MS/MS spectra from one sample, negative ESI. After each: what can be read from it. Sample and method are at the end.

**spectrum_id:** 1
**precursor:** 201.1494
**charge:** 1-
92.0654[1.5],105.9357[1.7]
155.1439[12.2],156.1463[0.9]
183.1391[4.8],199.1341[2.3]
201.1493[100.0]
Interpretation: The ion is C11H21O3-. Confidence 1.00. Elutes at 313 s. Energy setting: 77.
Fragment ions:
155.1439 C10H19O- (loss of CH2O2)
183.1391 C11H19O2- (loss of H2O)
201.1493 C11H21O3- precursor

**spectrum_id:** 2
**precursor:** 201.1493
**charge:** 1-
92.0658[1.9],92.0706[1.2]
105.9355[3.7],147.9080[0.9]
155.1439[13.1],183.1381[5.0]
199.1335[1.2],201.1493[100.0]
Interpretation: The ion is C11H21O3-. Confidence 1.00. Elutes at 323 s. Energy setting: 77.
Fragment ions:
155.1439 C10H19O- (loss of CH2O2)
183.1381 C11H19O2- (loss of H2O)
201.1493 C11H21O3- precursor

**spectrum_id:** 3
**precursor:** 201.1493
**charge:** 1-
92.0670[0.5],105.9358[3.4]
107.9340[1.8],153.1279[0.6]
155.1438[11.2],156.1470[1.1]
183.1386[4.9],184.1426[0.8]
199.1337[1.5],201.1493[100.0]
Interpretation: The ion is C11H21O3-. Confidence 1.00. Elutes at 324 s. Energy setting: 77.
Fragment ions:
153.1279 C10H17O- (loss of CH4O2)
155.1438 C10H19O- (loss of CH2O2)
183.1386 C11H19O2- (loss of H2O)
201.1493 C11H21O3- precursor

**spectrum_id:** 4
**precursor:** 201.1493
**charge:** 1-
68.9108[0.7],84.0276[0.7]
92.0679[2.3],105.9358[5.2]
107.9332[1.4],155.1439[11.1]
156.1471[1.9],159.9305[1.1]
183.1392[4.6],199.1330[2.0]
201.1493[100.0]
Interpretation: The ion is C11H21O3-. Confidence 1.00. Elutes at 336 s. Energy setting: 77.
Fragment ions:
155.1439 C10H19O- (loss of CH2O2)
183.1392 C11H19O2- (loss of H2O)
201.1493 C11H21O3- precursor

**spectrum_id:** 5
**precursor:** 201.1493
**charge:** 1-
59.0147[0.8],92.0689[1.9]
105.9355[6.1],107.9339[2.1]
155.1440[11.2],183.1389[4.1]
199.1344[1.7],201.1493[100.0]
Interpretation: The ion is C11H21O3-. Confidence 1.00. Elutes at 348 s. Energy setting: 77.
Fragment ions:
59.0147 C2H3O2- (loss of C9H18O)
155.1440 C10H19O- (loss of CH2O2)
183.1389 C11H19O2- (loss of H2O)
201.1493 C11H21O3- precursor

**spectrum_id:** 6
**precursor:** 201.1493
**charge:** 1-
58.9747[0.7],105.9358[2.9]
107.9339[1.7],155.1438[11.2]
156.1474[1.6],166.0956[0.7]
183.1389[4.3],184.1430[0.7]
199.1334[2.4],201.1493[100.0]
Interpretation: The ion is C11H21O3-. Confidence 1.00. Elutes at 364 s. Energy setting: 77.
Fragment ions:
155.1438 C10H19O- (loss of CH2O2)
183.1389 C11H19O2- (loss of H2O)
201.1493 C11H21O3- precursor

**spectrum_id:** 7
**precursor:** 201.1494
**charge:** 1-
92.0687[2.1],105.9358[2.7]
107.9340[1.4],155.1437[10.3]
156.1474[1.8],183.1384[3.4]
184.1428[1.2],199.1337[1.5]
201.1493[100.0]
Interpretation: The ion is C11H21O3-. Confidence 1.00. Elutes at 374 s. Energy setting: 77.
Fragment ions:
155.1437 C10H19O- (loss of CH2O2)
183.1384 C11H19O2- (loss of H2O)
201.1493 C11H21O3- precursor

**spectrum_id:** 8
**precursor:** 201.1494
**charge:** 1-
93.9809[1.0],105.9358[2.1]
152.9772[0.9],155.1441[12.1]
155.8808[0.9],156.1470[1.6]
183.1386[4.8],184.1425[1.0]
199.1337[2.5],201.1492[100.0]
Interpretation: The ion is C11H21O3-. Confidence 1.00. Elutes at 386 s. Energy setting: 77.
Fragment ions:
155.1441 C10H19O- (loss of CH2O2)
183.1386 C11H19O2- (loss of H2O)
201.1492 C11H21O3- precursor

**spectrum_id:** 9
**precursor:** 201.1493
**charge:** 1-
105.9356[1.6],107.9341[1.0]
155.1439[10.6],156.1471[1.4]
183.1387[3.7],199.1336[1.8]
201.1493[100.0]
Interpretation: The ion is C11H21O3-. Confidence 1.00. Elutes at 387 s. Energy setting: 77.
Fragment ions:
155.1439 C10H19O- (loss of CH2O2)
183.1387 C11H19O2- (loss of H2O)
201.1493 C11H21O3- precursor

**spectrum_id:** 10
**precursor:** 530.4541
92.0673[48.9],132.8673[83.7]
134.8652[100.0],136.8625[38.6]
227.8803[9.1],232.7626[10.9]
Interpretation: Unassigned. Elutes at 390 s. Energy setting: 77.

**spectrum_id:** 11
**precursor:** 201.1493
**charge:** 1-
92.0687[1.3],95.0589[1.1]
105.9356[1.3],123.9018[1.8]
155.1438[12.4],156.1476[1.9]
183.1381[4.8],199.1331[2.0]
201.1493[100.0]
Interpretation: The ion is C11H21O3-. Confidence 1.00. Elutes at 395 s. Energy setting: 77.
Fragment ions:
155.1438 C10H19O- (loss of CH2O2)
183.1381 C11H19O2- (loss of H2O)
201.1493 C11H21O3- precursor

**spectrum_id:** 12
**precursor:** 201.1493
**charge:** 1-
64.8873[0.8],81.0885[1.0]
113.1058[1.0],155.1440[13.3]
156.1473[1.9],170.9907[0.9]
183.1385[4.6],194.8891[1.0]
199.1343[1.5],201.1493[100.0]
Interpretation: The ion is C11H21O3-. Confidence 1.00. Elutes at 400 s. Energy setting: 77.
Fragment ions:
155.1440 C10H19O- (loss of CH2O2)
183.1385 C11H19O2- (loss of H2O)
201.1493 C11H21O3- precursor

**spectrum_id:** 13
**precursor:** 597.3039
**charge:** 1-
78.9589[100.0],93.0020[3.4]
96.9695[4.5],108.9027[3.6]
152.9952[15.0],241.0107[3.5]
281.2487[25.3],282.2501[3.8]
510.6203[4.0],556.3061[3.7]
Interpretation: [M-H]- of LPI 18:1, C27H51O12P (rule-based lipid annotation). Elutes at 403 s. Energy setting: 77.
Fragment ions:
78.9589 O3P-
96.9695 H2O4P-
152.9952 C3H6O5P-
281.2487 C18H33O2-

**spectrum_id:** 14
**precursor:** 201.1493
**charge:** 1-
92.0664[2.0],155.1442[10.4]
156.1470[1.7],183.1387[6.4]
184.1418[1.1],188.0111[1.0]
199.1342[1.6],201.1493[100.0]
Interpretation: The ion is C11H21O3-. Confidence 1.00. Elutes at 413 s. Energy setting: 77.
Fragment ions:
155.1442 C10H19O- (loss of CH2O2)
183.1387 C11H19O2- (loss of H2O)
201.1493 C11H21O3- precursor

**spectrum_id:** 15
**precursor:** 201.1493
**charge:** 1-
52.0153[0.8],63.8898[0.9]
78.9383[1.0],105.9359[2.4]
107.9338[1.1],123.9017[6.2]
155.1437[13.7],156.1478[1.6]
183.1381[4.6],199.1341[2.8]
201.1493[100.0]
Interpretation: The ion is C11H21O3-. Confidence 1.00. Elutes at 417 s. Energy setting: 77.
Fragment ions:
155.1437 C10H19O- (loss of CH2O2)
183.1381 C11H19O2- (loss of H2O)
201.1493 C11H21O3- precursor

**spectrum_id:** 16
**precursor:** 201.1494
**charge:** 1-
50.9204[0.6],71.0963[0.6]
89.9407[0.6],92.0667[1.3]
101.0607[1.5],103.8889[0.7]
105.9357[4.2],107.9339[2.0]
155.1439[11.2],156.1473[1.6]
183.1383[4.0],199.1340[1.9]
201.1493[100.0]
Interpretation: The ion is C11H21O3-. Confidence 1.00. Elutes at 440 s. Energy setting: 77.
Fragment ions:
101.0607 C5H9O2- (loss of C6H12O)
155.1439 C10H19O- (loss of CH2O2)
183.1383 C11H19O2- (loss of H2O)
201.1493 C11H21O3- precursor

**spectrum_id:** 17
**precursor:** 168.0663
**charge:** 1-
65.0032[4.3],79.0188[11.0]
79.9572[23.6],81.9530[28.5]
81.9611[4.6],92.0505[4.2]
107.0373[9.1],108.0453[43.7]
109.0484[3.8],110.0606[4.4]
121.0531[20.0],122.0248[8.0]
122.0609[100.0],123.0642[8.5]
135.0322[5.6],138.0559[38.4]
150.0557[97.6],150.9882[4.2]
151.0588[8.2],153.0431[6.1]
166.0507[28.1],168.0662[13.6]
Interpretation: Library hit: pyridoxine; C8H11NO3; [M-H]-; c1(CO)cnc(C)c(O)c1CO. Compound class: Pyridines and derivatives. Elutes at 452 s. Energy setting: 77.
Fragment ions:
79.0188 C5H3O- (loss of C3H7NO2)
92.0505 C6H6N- (loss of C2H4O3)
108.0453 C6H6NO- (loss of C2H4O2)
110.0606 C6H8NO- (loss of C2H2O2)
121.0531 C7H7NO-•
122.0609 C7H8NO- (loss of CH2O2)
138.0559 C7H8NO2- (loss of CH2O)
150.0557 C8H8NO2- (loss of H2O)
168.0662 C8H10NO3- precursor

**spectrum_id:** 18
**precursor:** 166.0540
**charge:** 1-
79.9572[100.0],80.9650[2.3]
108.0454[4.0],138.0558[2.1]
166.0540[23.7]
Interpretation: C5H12NO3S-; most likely C5H13NO3S as [M-H]-. No structure assigned. Class: Organic sulfonic acids and derivatives. Confidence 0.99. Elutes at 463 s. Energy setting: 77.

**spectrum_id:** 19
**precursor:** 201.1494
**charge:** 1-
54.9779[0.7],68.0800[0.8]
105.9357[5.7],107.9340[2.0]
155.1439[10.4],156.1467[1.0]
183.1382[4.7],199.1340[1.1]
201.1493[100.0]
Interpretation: The ion is C11H21O3-. Confidence 1.00. Elutes at 465 s. Energy setting: 77.
Fragment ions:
155.1439 C10H19O- (loss of CH2O2)
183.1382 C11H19O2- (loss of H2O)
201.1493 C11H21O3- precursor

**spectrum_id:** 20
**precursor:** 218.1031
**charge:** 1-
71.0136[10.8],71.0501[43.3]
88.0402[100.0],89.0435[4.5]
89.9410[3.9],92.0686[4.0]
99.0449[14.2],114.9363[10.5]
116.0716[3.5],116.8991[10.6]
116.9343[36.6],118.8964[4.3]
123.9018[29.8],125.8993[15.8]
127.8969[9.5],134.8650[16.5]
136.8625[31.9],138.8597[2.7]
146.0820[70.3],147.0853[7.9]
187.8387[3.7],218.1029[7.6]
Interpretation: C9H16NO5-; most likely C9H17NO5 as [M-H]-. No structure assigned. Confidence 1.00. Elutes at 469 s. Energy setting: 77.
Fragment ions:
71.0136 C3H3O2- (loss of C6H13NO3)
71.0501 C4H7O- (loss of C5H9NO4)
88.0402 C3H6NO2- (loss of C6H10O3)
99.0449 C5H7O2- (loss of C4H9NO3)
146.0820 C6H12NO3- (loss of C3H4O2)
218.1029 C9H16NO5- precursor
Structure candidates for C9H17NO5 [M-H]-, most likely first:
pantothenic acid, CC(C)(CO)C(O)C(=O)NCCC(=O)O 0.30
CC(C)(CO)C(O)C(=O)OCCC(N)=O 0.07
CC(C)(CO)C(N)C(=O)OCCC(=O)O (in silico) 0.03
not listed 0.60

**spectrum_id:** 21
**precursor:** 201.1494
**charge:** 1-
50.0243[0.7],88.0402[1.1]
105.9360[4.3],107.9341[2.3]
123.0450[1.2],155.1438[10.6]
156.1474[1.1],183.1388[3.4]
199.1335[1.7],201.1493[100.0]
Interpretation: The ion is C11H21O3-. Confidence 1.00. Elutes at 475 s. Energy setting: 77.
Fragment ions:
155.1438 C10H19O- (loss of CH2O2)
183.1388 C11H19O2- (loss of H2O)
201.1493 C11H21O3- precursor

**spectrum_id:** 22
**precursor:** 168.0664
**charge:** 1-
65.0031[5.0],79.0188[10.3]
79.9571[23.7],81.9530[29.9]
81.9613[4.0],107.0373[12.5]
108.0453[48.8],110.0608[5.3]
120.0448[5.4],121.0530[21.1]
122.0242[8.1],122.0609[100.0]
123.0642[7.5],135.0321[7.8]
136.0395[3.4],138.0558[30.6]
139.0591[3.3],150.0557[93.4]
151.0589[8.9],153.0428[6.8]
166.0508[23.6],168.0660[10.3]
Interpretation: Level 2: pyridoxine | C8H11NO3 | [M-H]- | Cc1ncc(CO)c(CO)c1O. Elutes at 475 s. Energy setting: 77.
Fragment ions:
79.0188 C5H3O- (loss of C3H7NO2)
107.0373 C6H5NO-•
108.0453 C6H6NO- (loss of C2H4O2)
110.0608 C6H8NO- (loss of C2H2O2)
120.0448 C7H6NO- (loss of CH4O2)
121.0530 C7H7NO-•
122.0609 C7H8NO- (loss of CH2O2)
136.0395 C7H6NO2- (loss of CH4O)
138.0558 C7H8NO2- (loss of CH2O)
150.0557 C8H8NO2- (loss of H2O)
168.0660 C8H10NO3- precursor

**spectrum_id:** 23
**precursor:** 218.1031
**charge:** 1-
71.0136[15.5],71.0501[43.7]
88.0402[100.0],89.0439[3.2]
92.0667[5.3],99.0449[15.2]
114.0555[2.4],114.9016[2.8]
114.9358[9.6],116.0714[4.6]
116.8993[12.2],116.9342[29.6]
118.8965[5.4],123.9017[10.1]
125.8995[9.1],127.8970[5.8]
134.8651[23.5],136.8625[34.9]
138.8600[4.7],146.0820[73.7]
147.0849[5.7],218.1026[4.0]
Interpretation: C9H16NO5-; most likely C9H17NO5 as [M-H]-. No structure assigned. Confidence 1.00. Elutes at 484 s. Energy setting: 77.
Fragment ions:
71.0136 C3H3O2- (loss of C6H13NO3)
71.0501 C4H7O- (loss of C5H9NO4)
88.0402 C3H6NO2- (loss of C6H10O3)
99.0449 C5H7O2- (loss of C4H9NO3)
116.0714 C5H10NO2- (loss of C4H6O3)
146.0820 C6H12NO3- (loss of C3H4O2)
218.1026 C9H16NO5- precursor
Structure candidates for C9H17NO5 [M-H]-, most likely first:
pantothenic acid, CC(C)(CO)C(O)C(=O)NCCC(=O)O 0.30
CC(C)(CO)C(O)C(=O)OCCC(N)=O 0.07
CC(C)(CO)C(N)C(=O)OCCC(=O)O (in silico) 0.03
not listed 0.60

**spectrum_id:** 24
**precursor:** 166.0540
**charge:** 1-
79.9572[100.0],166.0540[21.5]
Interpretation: C5H12NO3S-; most likely C5H13NO3S as [M-H]-. No structure assigned. Confidence 0.99. Elutes at 487 s. Energy setting: 77.

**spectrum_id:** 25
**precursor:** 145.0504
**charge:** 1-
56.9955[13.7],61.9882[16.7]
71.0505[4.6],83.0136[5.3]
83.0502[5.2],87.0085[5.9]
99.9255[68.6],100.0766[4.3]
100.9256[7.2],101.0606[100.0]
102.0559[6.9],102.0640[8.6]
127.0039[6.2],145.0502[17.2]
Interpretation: The ion is C6H9O4-. Confidence 1.00. Elutes at 487 s. Energy setting: 77.
Fragment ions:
71.0505 C4H7O- (loss of C2H2O3)
83.0136 C4H3O2- (loss of C2H6O2)
83.0502 C5H7O- (loss of CH2O3)
87.0085 C3H3O3- (loss of C3H6O)
101.0606 C5H9O2- (loss of CO2)
145.0502 C6H9O4- precursor

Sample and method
MS platform: Thermo Q Exactive Orbitrap
Run type: pooled QC
Method: MS/MS negative mode
Sample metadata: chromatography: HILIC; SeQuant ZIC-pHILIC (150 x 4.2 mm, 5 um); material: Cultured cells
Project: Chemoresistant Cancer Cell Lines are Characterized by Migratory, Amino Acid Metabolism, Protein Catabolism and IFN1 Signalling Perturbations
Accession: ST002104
